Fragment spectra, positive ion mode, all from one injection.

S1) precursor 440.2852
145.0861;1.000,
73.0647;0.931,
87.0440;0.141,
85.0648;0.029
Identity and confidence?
C20H42NO9+; most likely C20H38O9 as [M+NH4]+. No structure assigned. Estimated probability 0.79. Eluted at 929 s.
Annotated peaks: 73.0647 C4H9O+; 87.0440 C4H7O2+; 145.0861 C7H13O3+

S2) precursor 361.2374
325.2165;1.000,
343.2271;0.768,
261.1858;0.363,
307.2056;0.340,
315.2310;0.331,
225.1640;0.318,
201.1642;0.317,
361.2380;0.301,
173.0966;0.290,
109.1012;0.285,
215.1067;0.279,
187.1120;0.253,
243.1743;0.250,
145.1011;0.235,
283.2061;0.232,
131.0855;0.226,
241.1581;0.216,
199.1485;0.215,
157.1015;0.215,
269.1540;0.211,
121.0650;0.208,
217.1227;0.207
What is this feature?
The ion is C22H33O4+. Estimated probability 1.00. Eluted at 931 s.
Annotated peaks: 109.1012 C8H13+; 121.0650 C8H9O+; 131.0855 C10H11+; 145.1011 C11H13+; 157.1015 C12H13+; 173.0966 C12H13O+; 187.1120 C13H15O+; 199.1485 C15H19+; 201.1642 C15H21+; 215.1067 C14H15O2+; 217.1227 C14H17O2+; 225.1640 C17H21+; 241.1581 C17H21O+; 243.1743 C17H23O+; 261.1858 C17H25O2+; 283.2061 C20H27O+; 307.2056 C22H27O+; 315.2310 C21H31O2+; 325.2165 C22H29O2+; 343.2271 C22H31O3+; 361.2380 C22H33O4+ (precursor)

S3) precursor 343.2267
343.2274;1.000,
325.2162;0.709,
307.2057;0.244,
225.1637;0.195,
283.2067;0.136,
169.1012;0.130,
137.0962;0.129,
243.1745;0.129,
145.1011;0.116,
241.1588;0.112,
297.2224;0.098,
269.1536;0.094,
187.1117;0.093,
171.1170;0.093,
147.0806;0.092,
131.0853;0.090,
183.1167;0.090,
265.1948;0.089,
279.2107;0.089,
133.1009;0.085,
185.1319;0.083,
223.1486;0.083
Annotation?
The ion is C22H31O3+. Estimated probability 1.00. Co-elutes with S2, which gives this ion as a fragment: possibly formed in the source. Eluted at 932 s.
Annotated peaks: 131.0853 C10H11+; 133.1009 C10H13+; 137.0962 C9H13O+; 145.1011 C11H13+; 147.0806 C10H11O+; 169.1012 C13H13+; 171.1170 C13H15+; 183.1167 C14H15+; 185.1319 C14H17+; 187.1117 C13H15O+; 223.1486 C17H19+; 225.1637 C17H21+; 241.1588 C17H21O+; 243.1745 C17H23O+; 265.1948 C20H25+; 269.1536 C18H21O2+; 279.2107 C21H27+; 307.2057 C22H27O+; 325.2162 C22H29O2+; 343.2274 C22H31O3+ (precursor)

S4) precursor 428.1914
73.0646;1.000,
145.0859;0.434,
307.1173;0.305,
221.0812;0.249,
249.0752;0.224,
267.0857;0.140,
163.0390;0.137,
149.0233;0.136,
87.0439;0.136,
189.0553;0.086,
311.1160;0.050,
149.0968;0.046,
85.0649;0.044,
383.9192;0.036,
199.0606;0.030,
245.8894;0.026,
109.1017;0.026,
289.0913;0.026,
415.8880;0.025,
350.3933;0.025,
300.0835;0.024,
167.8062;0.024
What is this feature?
C20H30NO9+; most likely C20H26O9 as [M+NH4]+. No structure assigned. Estimated probability 0.97. Eluted at 932 s.
Annotated peaks: 73.0646 C4H9O+; 85.0649 C5H9O+; 87.0439 C4H7O2+; 145.0859 C7H13O3+; 149.0233 C8H5O3+; 149.0968 C10H13O+; 163.0390 C9H7O3+; 189.0553 C11H9O3+; 221.0812 C12H13O4+; 249.0752 C13H13O5+; 267.0857 C13H15O6+; 307.1173 C16H19O6+

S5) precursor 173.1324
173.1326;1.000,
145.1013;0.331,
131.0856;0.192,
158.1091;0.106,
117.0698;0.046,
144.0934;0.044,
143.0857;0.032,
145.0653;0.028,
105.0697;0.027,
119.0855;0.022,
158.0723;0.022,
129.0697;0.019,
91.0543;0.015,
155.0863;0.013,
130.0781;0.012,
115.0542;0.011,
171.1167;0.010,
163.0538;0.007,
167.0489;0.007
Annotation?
The ion is C13H17+. Estimated probability 1.00. Eluted at 946 s.
Annotated peaks: 91.0543 C7H7+; 105.0697 C8H9+; 117.0698 C9H9+; 119.0855 C9H11+; 129.0697 C10H9+; 131.0856 C10H11+; 143.0857 C11H11+; 144.0934 C11H12+•; 145.1013 C11H13+; 158.1091 C12H14+•; 173.1326 C13H17+ (precursor)

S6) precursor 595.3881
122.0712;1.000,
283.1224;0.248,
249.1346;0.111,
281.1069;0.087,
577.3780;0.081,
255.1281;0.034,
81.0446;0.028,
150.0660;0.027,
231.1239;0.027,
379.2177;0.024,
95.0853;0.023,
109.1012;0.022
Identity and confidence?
Not annotated. Eluted at 950 s.

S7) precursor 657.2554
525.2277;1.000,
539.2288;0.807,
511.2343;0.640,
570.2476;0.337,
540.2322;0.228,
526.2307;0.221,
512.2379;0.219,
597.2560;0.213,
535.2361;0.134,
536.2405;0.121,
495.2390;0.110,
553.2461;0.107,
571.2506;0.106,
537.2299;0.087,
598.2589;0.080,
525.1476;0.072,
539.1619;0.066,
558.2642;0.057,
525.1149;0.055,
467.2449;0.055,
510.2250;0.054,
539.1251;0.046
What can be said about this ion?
No annotation. Eluted at 964 s.

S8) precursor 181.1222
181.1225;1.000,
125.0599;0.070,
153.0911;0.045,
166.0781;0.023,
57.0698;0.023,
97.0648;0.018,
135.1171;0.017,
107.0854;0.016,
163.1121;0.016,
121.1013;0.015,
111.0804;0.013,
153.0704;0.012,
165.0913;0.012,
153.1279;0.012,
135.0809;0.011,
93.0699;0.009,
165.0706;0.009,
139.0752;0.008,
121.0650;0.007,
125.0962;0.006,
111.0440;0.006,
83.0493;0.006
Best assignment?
The ion is C11H17O2+. Estimated probability 1.00. Eluted at 969 s.
Annotated peaks: 57.0698 C4H9+; 83.0493 C5H7O+; 93.0699 C7H9+; 97.0648 C6H9O+; 107.0854 C8H11+; 111.0440 C6H7O2+; 111.0804 C7H11O+; 121.0650 C8H9O+; 121.1013 C9H13+; 125.0599 C7H9O2+; 125.0962 C8H13O+; 135.0809 C9H11O+; 135.1171 C10H15+; 139.0752 C8H11O2+; 153.0911 C9H13O2+; 153.1279 C10H17O+; 163.1121 C11H15O+; 165.0913 C10H13O2+; 181.1225 C11H17O2+ (precursor)

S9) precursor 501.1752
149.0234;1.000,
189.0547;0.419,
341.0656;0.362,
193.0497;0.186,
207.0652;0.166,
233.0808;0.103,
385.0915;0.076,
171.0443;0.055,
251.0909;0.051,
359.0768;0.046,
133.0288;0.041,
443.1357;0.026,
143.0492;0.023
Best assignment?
The ion is C26H29O10+. Estimated probability 0.95. Eluted at 971 s.
Annotated peaks: 133.0288 C8H5O2+; 149.0234 C8H5O3+; 171.0443 C11H7O2+; 189.0547 C11H9O3+; 193.0497 C10H9O4+; 207.0652 C11H11O4+; 233.0808 C13H13O4+; 251.0909 C13H15O5+; 341.0656 C18H13O7+; 359.0768 C18H15O8+; 385.0915 C20H17O8+

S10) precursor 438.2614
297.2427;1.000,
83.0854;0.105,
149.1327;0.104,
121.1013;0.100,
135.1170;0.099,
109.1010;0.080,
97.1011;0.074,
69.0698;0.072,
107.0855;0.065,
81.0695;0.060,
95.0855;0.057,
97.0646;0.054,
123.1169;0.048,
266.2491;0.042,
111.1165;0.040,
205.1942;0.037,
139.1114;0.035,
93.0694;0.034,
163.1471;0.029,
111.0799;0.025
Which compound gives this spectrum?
Level 3: LPE 15:1 | C20H40NO7P | [M+H]+. Eluted at 974 s.
Annotated peaks: 69.0698 C5H9+; 81.0695 C6H9+; 83.0854 C6H11+; 95.0855 C7H11+; 97.0646 C6H9O+; 97.1011 C7H13+; 107.0855 C8H11+; 109.1010 C8H13+; 121.1013 C9H13+; 123.1169 C9H15+; 135.1170 C10H15+; 149.1327 C11H17+; 297.2427 C18H33O3+

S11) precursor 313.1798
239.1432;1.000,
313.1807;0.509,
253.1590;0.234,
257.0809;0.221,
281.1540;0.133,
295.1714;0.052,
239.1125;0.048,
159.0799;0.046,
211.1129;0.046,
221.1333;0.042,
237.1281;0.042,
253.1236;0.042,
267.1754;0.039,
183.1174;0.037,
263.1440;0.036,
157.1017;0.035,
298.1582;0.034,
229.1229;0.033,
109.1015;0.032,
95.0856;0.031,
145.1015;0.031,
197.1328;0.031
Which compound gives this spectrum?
The ion is C20H25O3+. Estimated probability 0.99. Eluted at 984 s.
Annotated peaks: 159.0799 C11H11O+; 221.1333 C17H17+; 237.1281 C17H17O+; 239.1432 C17H19O+; 253.1590 C18H21O+; 281.1540 C19H21O2+; 313.1807 C20H25O3+ (precursor)

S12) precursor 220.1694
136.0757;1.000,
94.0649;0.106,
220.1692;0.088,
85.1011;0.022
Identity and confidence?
C14H22NO+; most likely C14H21NO as [M+H]+. No structure assigned. Estimated probability 0.98. Eluted at 986 s.
Annotated peaks: 94.0649 C6H8N+; 136.0757 C8H10NO+; 220.1692 C14H22NO+ (precursor)

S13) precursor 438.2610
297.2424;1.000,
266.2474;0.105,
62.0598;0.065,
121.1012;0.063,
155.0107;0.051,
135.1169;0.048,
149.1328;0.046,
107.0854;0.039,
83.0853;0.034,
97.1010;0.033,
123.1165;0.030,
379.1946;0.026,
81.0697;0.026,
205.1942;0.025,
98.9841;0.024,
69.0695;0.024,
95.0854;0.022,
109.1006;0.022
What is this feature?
lysophosphatidylethanolamine; LPE 15:1; C20H40NO7P; [M+H]+. Eluted at 997 s.
Annotated peaks: 62.0598 C2H8NO+; 121.1012 C9H13+; 135.1169 C10H15+; 149.1328 C11H17+; 155.0107 C3H8O5P+; 266.2474 C17H32NO+; 297.2424 C18H33O3+

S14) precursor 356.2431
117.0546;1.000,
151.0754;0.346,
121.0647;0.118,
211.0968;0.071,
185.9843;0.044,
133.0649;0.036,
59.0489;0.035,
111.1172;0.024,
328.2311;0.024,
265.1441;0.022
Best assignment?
C19H34NO5+; most likely C19H30O5 as [M+NH4]+. No structure assigned. Class: Benzene and substituted derivatives. Estimated probability 0.95. Eluted at 1003 s.
Annotated peaks: 117.0546 C5H9O3+; 121.0647 C8H9O+; 151.0754 C9H11O2+; 211.0968 C11H15O4+

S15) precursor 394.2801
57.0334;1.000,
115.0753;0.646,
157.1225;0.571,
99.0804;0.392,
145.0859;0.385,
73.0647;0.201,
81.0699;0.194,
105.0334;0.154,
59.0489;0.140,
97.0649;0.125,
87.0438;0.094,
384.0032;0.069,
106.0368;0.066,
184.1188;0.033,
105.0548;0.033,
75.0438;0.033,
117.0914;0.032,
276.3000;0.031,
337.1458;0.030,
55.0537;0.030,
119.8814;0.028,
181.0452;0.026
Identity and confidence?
C19H40NO7+; most likely C19H36O7 as [M+NH4]+. No structure assigned. Estimated probability 0.97. Eluted at 1009 s.
Annotated peaks: 57.0334 C3H5O+; 59.0489 C3H7O+; 73.0647 C4H9O+; 81.0699 C6H9+; 87.0438 C4H7O2+; 97.0649 C6H9O+; 99.0804 C6H11O+; 105.0334 C7H5O+; 115.0753 C6H11O2+; 145.0859 C7H13O3+; 157.1225 C9H17O2+

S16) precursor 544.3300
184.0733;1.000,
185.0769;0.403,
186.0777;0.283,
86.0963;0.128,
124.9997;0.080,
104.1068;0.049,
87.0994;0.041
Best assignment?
No confident match or formula. Eluted at 1018 s.

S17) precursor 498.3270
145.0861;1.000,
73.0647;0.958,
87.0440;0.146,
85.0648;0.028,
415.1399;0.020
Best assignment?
C23H48NO10+; most likely C23H44O10 as [M+NH4]+. No structure assigned. Class: Carboxylic acids and derivatives. Estimated probability 0.91. Eluted at 1023 s.
Annotated peaks: 73.0647 C4H9O+; 87.0440 C4H7O2+; 145.0861 C7H13O3+

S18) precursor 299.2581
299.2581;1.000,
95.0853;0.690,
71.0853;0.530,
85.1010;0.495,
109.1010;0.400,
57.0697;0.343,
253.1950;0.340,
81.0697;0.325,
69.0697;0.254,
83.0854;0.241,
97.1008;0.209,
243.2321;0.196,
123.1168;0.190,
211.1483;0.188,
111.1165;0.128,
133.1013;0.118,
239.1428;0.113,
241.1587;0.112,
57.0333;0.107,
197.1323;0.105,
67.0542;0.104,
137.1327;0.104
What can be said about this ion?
The ion is C18H35O3+. Class: Glycerolipids. Estimated probability 1.00. Eluted at 1026 s.
Annotated peaks: 57.0333 C3H5O+; 57.0697 C4H9+; 67.0542 C5H7+; 69.0697 C5H9+; 71.0853 C5H11+; 81.0697 C6H9+; 83.0854 C6H11+; 85.1010 C6H13+; 95.0853 C7H11+; 97.1008 C7H13+; 109.1010 C8H13+; 111.1165 C8H15+; 123.1168 C9H15+; 133.1013 C10H13+; 137.1327 C10H17+; 243.2321 C15H31O2+; 299.2581 C18H35O3+ (precursor)

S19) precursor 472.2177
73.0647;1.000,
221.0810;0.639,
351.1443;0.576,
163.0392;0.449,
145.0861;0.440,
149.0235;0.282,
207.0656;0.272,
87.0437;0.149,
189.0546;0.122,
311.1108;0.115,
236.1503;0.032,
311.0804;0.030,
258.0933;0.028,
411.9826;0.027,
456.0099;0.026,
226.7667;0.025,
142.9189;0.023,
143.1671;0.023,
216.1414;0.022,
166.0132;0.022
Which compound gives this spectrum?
C22H34NO10+; most likely C22H30O10 as [M+NH4]+. No structure assigned. Estimated probability 0.99. Eluted at 1046 s.
Annotated peaks: 73.0647 C4H9O+; 87.0437 C4H7O2+; 145.0861 C7H13O3+; 149.0235 C8H5O3+; 163.0392 C9H7O3+; 189.0546 C11H9O3+; 207.0656 C11H11O4+; 221.0810 C12H13O4+; 351.1443 C18H23O7+

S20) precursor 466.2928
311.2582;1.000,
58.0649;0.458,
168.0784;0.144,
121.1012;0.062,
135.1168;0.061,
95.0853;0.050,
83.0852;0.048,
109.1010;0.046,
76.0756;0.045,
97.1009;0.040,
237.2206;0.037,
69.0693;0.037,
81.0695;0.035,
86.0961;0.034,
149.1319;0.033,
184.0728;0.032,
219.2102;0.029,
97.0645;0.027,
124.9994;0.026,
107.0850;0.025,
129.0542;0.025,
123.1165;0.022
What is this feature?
C22H45NO7P+; most likely C22H44NO7P as [M+H]+. No structure assigned. Class: Glycerophospholipids. Estimated probability 0.93. Eluted at 1046 s.
Ranked candidates for C22H44NO7P [M+H]+: CCCCCCC=CCCCCCCCC(=O)OCC(O)COP(=O)(O)OCCNC (in silico): 0.15; not listed: 0.85
Annotated peaks: 58.0649 C3H8N+; 76.0756 C3H10NO+; 83.0852 C6H11+; 95.0853 C7H11+; 97.1009 C7H13+; 109.1010 C8H13+; 121.1012 C9H13+; 135.1168 C10H15+; 168.0784 C5H15NO3P+; 311.2582 C19H35O3+

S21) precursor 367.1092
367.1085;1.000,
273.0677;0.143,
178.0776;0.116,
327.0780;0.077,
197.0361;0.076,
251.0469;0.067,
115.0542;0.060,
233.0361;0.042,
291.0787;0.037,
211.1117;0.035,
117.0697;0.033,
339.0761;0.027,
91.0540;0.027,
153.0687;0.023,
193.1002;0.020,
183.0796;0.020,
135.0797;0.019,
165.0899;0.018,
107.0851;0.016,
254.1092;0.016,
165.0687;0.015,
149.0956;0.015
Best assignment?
C21H20O4P+; most likely C21H19O4P as [M+H]+. No structure assigned. Estimated probability 0.92. Eluted at 1048 s.
Ranked candidates for C21H19O4P [M+H]+: diphenyl (4-prop-1-en-2-ylphenyl) phosphate, C=C(C)c1ccc(OP(=O)(Oc2ccccc2)Oc2ccccc2)cc1: 0.08; CC=Cc1ccc(OP(=O)(Oc2ccccc2)Oc2ccccc2)cc1 (in silico): 0.04; diphenyl (2-prop-2-enylphenyl) phosphate, C=CCc1ccccc1OP(=O)(Oc1ccccc1)Oc1ccccc1: 0.03; not listed: 0.85
Annotated peaks: 91.0540 C7H7+; 107.0851 C8H11+; 115.0542 C9H7+; 117.0697 C9H9+; 135.0797 C9H11O+; 149.0956 C10H13O+; 178.0776 C14H10+•; 183.0796 C13H11O+; 193.1002 C15H13+; 197.0361 C9H10O3P+; 211.1117 C15H15O+; 233.0361 C12H10O3P+; 251.0469 C12H12O4P+; 254.1092 C20H14+•; 273.0677 C15H14O3P+; 291.0787 C15H16O4P+; 327.0780 C18H16O4P+; 367.1085 C21H20O4P+ (precursor)

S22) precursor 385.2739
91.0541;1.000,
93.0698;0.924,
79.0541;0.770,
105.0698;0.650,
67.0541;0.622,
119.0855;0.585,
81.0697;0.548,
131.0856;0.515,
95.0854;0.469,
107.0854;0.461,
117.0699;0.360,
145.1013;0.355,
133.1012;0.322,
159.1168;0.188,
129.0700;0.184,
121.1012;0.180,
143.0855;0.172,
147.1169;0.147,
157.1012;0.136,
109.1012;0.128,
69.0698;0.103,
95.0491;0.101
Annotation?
The ion is C25H37O3+. Estimated probability 0.99. Eluted at 1062 s.
Annotated peaks: 67.0541 C5H7+; 69.0698 C5H9+; 79.0541 C6H7+; 81.0697 C6H9+; 91.0541 C7H7+; 93.0698 C7H9+; 95.0491 C6H7O+; 95.0854 C7H11+; 105.0698 C8H9+; 107.0854 C8H11+; 109.1012 C8H13+; 117.0699 C9H9+; 119.0855 C9H11+; 121.1012 C9H13+; 129.0700 C10H9+; 131.0856 C10H11+; 133.1012 C10H13+; 143.0855 C11H11+; 145.1013 C11H13+; 147.1169 C11H15+; 157.1012 C12H13+; 159.1168 C12H15+

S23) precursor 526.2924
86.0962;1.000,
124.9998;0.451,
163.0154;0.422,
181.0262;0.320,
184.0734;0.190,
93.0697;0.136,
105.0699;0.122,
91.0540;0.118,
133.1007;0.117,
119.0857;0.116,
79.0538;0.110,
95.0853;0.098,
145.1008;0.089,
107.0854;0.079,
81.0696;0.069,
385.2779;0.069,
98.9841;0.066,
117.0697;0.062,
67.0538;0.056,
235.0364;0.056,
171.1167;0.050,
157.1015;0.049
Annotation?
The ion is C27H45NO7P+. Class: Glycerophospholipids. Estimated probability 0.96. Eluted at 1072 s.
Annotated peaks: 67.0538 C5H7+; 79.0538 C6H7+; 81.0696 C6H9+; 86.0962 C5H12N+; 91.0540 C7H7+; 93.0697 C7H9+; 95.0853 C7H11+; 98.9841 H4O4P+; 105.0699 C8H9+; 107.0854 C8H11+; 117.0697 C9H9+; 119.0857 C9H11+; 124.9998 C2H6O4P+; 133.1007 C10H13+; 145.1008 C11H13+; 157.1015 C12H13+; 163.0154 C5H8O4P+; 171.1167 C13H15+; 181.0262 C5H10O5P+; 184.0734 C5H15NO4P+; 235.0364 C8H12O6P+

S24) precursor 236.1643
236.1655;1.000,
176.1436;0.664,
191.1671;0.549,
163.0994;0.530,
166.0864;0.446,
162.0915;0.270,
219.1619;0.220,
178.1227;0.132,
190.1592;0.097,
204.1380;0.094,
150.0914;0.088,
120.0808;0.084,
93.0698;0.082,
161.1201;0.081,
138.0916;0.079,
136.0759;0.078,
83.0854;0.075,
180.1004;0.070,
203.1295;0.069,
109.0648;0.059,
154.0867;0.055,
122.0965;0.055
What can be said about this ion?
C14H22NO2+; most likely C14H21NO2 as [M+H]+. No structure assigned. Estimated probability 0.94. Eluted at 1135 s.
Annotated peaks: 83.0854 C6H11+; 93.0698 C7H9+; 109.0648 C7H9O+; 120.0808 C8H10N+; 122.0965 C8H12N+; 136.0759 C8H10NO+; 138.0916 C8H12NO+; 150.0914 C9H12NO+; 154.0867 C8H12NO2+; 161.1201 C11H15N+•; 162.0915 C10H12NO+; 163.0994 C10H13NO+•; 166.0864 C9H12NO2+; 176.1436 C12H18N+; 178.1227 C11H16NO+; 190.1592 C13H20N+; 191.1671 C13H21N+•; 203.1295 C13H17NO+•; 204.1380 C13H18NO+; 219.1619 C14H21NO+•; 236.1655 C14H22NO2+ (precursor)

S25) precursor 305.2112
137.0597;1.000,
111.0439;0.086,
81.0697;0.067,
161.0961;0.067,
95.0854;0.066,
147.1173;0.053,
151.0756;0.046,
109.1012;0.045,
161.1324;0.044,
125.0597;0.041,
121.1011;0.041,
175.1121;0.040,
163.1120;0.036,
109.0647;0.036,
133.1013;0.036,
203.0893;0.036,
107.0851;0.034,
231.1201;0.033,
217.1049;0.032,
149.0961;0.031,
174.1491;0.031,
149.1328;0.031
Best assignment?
The ion is C19H29O3+. Estimated probability 0.98. Eluted at 1145 s.
Annotated peaks: 81.0697 C6H9+; 95.0854 C7H11+; 109.1012 C8H13+; 111.0439 C6H7O2+; 121.1011 C9H13+; 125.0597 C7H9O2+; 137.0597 C8H9O2+; 147.1173 C11H15+; 151.0756 C9H11O2+; 161.0961 C11H13O+; 161.1324 C12H17+

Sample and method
Source given for the study: environmental samples
Mass spectrometer: Q Exactive
Preparation in this study: Solid-phase extraction (PPL) of seawater and microlayer samples, then untargeted LC-MS/MS on a Q Exactive.
This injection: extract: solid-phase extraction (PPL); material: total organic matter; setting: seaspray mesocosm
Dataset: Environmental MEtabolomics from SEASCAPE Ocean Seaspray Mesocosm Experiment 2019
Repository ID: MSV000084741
